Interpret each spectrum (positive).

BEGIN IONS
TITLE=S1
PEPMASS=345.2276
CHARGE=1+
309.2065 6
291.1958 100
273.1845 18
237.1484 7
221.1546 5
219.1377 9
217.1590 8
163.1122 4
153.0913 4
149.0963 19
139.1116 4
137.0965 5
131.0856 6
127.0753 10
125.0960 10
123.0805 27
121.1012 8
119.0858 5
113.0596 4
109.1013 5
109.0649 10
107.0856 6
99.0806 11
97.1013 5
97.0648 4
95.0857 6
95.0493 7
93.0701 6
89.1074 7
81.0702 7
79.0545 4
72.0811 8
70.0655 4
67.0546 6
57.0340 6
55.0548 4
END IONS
Likely formula C18H32O6 ([M+H]+, ion C18H33O6+). (p = 0.96). Retention 8.0 min.
Chance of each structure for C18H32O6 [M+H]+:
  delta14-9-PhytoF, CCC(O)C=CC(O)C1CC(O)C(CCCCCCCC(=O)O)O1, p=0.08
  FA 18:2+4O, CCC(O)C1CC(O)C(C=CC(O)CCCCCCCC(=O)O)O1, p=0.05
  delta14-10-PhytoF, CCC(O)C=CC1OC(C(O)CCCCCCCC(=O)O)CC1O, p=0.04
  not listed, p=0.83

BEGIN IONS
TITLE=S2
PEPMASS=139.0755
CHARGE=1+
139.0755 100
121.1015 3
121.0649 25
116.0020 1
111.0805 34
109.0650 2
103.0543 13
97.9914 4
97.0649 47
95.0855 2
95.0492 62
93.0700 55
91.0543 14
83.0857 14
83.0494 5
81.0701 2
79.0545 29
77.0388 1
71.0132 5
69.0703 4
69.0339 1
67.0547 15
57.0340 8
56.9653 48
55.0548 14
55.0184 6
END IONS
Peaks explained: 111.0805 C7H11O+, 97.0649 C6H9O+, 95.0492 C6H7O+, 93.0700 C7H9+. The ion is C8H11O2+. (p = 1.00). Retention 8.0 min.

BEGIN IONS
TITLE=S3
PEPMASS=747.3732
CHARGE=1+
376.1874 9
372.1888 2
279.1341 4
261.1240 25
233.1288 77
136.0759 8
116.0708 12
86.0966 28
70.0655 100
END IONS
Main product ions: 233.1288 C13H17N2O2+, 70.0655 C4H8N+. The ion is C39H51N6O9+. Class: Polypeptides. (p = 0.98). Retention 8.0 min.

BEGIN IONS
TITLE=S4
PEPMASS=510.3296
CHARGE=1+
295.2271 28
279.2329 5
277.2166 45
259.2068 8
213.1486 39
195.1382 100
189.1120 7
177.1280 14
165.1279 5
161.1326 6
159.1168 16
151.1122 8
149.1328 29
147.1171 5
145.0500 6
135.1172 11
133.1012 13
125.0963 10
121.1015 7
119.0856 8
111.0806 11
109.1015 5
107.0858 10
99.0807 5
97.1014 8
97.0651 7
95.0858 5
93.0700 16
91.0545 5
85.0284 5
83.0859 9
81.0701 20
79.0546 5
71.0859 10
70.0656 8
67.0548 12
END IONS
Likely formula C24H44O10 ([M+NH4]+, ion C24H48NO10+). Class: Fatty Acyls. (p = 0.98). Retention 8.1 min.

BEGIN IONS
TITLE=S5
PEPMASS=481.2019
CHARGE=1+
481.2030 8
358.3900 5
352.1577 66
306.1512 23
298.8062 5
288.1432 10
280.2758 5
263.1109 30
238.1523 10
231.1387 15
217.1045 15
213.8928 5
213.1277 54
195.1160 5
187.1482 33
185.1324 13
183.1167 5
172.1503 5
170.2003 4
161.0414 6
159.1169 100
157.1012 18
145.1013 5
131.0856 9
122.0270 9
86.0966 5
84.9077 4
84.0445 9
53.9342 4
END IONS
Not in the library, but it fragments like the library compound (C=C1CCC2C(CSCC(NC(=O)CCC(N)C(=O)O)C(=O)NCC(=O)O)C(=O)OC2C2C(=C)CCC12) offset by -57.0215 = -C2H3NO. Formula C23H32N2O7S, [M+H]+. The formula is firmer than the structure. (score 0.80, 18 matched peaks). Retention 8.1 min.

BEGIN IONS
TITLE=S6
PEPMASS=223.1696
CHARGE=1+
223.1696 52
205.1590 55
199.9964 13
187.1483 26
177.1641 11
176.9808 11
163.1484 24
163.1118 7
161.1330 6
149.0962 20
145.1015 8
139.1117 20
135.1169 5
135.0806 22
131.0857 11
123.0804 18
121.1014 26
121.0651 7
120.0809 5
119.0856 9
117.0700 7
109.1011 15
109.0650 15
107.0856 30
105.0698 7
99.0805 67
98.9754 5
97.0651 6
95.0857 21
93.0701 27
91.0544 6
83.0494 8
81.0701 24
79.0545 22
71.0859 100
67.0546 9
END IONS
The ion is C14H23O2+. (p = 0.99). Retention 8.1 min.

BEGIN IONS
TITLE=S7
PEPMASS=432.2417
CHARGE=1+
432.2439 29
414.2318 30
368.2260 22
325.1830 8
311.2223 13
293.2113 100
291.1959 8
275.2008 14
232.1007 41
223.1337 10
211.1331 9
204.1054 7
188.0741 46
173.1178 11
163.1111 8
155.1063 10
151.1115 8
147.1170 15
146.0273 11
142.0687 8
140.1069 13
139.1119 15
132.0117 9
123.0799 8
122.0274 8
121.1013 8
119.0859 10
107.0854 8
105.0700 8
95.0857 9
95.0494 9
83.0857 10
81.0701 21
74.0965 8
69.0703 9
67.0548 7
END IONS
Assigned ions: 414.2318 C21H36NO5S+, 368.2260 C20H34NO3S+, 293.2113 C18H29O3+, 232.1007 C10H18NO3S+, 188.0741 C8H14NO2S+, 81.0701 C6H9+. Best ion formula, uncertain: C21H38NO6S+. (p = 0.69). Retention 8.2 min.

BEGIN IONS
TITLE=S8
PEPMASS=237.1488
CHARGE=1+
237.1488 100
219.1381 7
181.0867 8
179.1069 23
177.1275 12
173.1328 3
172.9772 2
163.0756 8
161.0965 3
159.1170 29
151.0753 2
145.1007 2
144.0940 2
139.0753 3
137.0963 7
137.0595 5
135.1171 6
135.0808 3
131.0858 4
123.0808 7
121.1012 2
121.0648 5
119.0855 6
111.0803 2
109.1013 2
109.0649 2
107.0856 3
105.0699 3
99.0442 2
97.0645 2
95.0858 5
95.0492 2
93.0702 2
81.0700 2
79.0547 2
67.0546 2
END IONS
Main product ions: 179.1069 C11H15O2+, 177.1275 C12H17O+, 159.1170 C12H15+. Likely formula C14H20O3 ([M+H]+, ion C14H21O3+). (p = 0.78). Retention 8.2 min.
Chance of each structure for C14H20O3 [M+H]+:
  CC(=O)C=C(C)C12OOC(C=C1C)CC2(C)C, p=0.26
  CC(=O)C=C(C)C12OC1(C)C1OC1CC2(C)C, p=0.05
  CC(=O)C=CC12OC1(C)C1(CCC2(C)C)CO1, p=0.03
  not listed, p=0.66

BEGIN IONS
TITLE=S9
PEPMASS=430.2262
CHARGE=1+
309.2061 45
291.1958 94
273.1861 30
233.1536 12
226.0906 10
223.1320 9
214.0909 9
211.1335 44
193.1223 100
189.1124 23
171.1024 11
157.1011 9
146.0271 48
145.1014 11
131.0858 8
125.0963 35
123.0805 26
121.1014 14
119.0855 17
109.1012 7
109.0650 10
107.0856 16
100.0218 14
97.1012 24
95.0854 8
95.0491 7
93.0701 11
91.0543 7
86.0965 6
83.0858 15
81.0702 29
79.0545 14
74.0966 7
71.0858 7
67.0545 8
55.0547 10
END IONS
Likely formula C21H35NO6S ([M+H]+, ion C21H36NO6S+). (p = 0.78). Retention 8.3 min.

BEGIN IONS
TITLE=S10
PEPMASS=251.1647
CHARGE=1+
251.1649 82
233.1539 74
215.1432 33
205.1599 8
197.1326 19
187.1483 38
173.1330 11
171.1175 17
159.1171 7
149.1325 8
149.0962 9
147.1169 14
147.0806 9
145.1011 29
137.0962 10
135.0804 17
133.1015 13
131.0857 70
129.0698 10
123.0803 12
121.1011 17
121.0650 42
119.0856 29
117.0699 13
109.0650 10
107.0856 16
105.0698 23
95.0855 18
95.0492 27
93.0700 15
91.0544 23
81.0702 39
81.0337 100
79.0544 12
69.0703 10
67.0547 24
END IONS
Fragment formulas: 233.1539 C15H21O2+, 131.0857 C10H11+, 121.0650 C8H9O+, 81.0337 C5H5O+. The ion is C15H23O3+. (p = 1.00). Retention 8.3 min.

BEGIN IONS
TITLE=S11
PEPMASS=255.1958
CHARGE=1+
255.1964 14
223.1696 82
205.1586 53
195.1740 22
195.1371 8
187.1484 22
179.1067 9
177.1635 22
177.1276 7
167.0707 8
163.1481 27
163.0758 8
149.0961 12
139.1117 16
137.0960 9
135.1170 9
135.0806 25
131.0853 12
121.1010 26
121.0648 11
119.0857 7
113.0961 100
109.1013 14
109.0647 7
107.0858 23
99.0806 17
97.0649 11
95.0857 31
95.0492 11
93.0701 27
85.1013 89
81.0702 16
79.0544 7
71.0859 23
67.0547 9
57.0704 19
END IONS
The ion is C15H27O3+. (p = 1.00). Retention 8.3 min.

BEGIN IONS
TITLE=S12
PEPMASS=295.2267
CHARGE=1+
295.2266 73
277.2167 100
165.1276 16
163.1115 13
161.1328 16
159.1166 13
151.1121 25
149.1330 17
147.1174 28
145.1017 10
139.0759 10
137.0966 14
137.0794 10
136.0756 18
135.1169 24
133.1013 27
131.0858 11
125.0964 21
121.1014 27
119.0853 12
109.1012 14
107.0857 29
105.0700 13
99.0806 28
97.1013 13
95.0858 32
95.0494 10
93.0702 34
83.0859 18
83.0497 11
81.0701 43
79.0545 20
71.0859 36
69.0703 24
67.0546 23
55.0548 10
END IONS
The ion is C18H31O3+. (p = 1.00). Retention 8.4 min.

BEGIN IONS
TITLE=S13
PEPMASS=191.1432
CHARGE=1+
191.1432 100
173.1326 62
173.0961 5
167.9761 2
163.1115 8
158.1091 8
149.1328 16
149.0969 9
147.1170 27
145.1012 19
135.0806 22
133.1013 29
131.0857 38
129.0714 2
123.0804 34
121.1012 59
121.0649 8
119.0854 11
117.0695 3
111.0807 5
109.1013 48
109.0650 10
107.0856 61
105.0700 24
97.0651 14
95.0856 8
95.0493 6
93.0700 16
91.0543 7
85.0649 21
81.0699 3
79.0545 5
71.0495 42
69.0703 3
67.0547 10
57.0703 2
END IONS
The ion is C13H19O+. (p = 1.00). Retention 8.4 min.
Chance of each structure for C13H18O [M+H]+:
  4-(2,6,6-trimethylcyclohex-2-en-1-ylidene)but-3-en-2-one, CC(=O)C=C=C1C(C)=CCCC1(C)C, p=0.25
  4-(6,6-dimethyl-2-bicyclo[3.1.1]hept-2-enyl)but-3-en-2-one, CC(=O)C=CC1=CCC2CC1C2(C)C, p=0.07
  6,10-dimethylundeca-3,5,7,9-tetraen-2-one, CC(=O)C=CC=C(C)C=CC=C(C)C, p=0.04
  CC(=O)C=CC1=C(C)CC2C1C2(C)C, p=0.04
  not listed, p=0.60

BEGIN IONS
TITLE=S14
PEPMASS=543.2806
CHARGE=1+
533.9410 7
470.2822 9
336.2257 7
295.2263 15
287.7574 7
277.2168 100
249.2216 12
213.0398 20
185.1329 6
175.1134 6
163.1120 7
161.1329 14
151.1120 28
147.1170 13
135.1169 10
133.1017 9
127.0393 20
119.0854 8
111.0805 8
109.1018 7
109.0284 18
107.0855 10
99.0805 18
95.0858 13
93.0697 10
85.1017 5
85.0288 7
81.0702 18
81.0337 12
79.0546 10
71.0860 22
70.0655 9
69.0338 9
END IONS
Peaks explained: 277.2168 C18H29O2+, 151.1120 C10H15O+, 71.0860 C5H11+. Best ion formula, uncertain: C27H43O11+. (p = 0.88). Retention 8.5 min.

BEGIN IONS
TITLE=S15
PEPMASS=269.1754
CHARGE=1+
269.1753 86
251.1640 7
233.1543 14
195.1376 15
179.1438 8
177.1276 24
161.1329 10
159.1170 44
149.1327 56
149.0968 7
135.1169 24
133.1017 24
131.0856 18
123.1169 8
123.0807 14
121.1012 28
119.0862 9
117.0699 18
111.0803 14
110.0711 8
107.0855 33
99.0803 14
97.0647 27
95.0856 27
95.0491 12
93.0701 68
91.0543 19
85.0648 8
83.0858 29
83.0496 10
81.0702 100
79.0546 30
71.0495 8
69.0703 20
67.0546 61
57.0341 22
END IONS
Fragment formulas: 159.1170 C12H15+, 149.1327 C11H17+, 107.0855 C8H11+, 93.0701 C7H9+, 81.0702 C6H9+, 67.0546 C5H7+. The ion is C15H25O4+. (p = 1.00). Retention 8.5 min.

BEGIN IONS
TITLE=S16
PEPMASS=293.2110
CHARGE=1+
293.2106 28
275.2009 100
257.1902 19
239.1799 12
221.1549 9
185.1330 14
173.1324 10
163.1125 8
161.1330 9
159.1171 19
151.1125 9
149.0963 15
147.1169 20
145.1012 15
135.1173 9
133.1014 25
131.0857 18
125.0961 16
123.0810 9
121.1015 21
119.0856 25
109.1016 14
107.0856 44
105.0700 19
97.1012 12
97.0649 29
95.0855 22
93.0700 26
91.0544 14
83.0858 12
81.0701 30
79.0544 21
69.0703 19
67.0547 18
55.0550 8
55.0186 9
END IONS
Peaks explained: 275.2009 C18H27O2+, 119.0856 C9H11+, 107.0856 C8H11+, 97.0649 C6H9O+, 93.0700 C7H9+, 81.0701 C6H9+. The ion is C18H29O3+. Class: Fatty Acyls. (p = 1.00). Retention 8.5 min.

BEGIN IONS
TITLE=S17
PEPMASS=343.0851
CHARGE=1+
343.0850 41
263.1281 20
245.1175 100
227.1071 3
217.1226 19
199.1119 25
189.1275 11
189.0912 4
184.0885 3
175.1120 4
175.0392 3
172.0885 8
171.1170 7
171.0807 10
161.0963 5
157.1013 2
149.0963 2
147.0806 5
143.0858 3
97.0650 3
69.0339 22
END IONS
Main product ions: 245.1175 C15H17O3+, 199.1119 C14H15O+. Likely formula C15H18O7S ([M+H]+, ion C15H19O7S+). (p = 0.93). Retention 8.5 min.
Chance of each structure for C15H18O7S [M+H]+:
  8-deacetylmatricarin-8-sulfate, CC1=CC(=O)C2=C(C)CC(OS(=O)(=O)O)C3C(C)C(=O)OC3C12, p=0.14
  not listed, p=0.86

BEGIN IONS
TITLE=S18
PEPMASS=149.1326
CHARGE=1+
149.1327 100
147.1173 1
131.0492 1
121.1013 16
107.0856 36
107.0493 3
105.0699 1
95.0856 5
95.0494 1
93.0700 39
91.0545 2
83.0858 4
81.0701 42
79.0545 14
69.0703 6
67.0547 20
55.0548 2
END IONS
Assigned ions: 121.1013 C9H13+, 107.0856 C8H11+, 93.0700 C7H9+, 81.0701 C6H9+, 79.0545 C6H7+, 67.0547 C5H7+. The ion is C11H17+. (p = 1.00). Retention 8.6 min.

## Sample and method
Organism or sample type: Bacteroides thetaiotaomicron
Acquired on: Q Exactive
Run details: time: 72 h; strain: VPI-5482; method: C18 reverse phase, positive mode, Q Exactive; treatment: Lettuce extract; medium: PSB; extract: C18 SPE, methanol-water (1:1)
Project: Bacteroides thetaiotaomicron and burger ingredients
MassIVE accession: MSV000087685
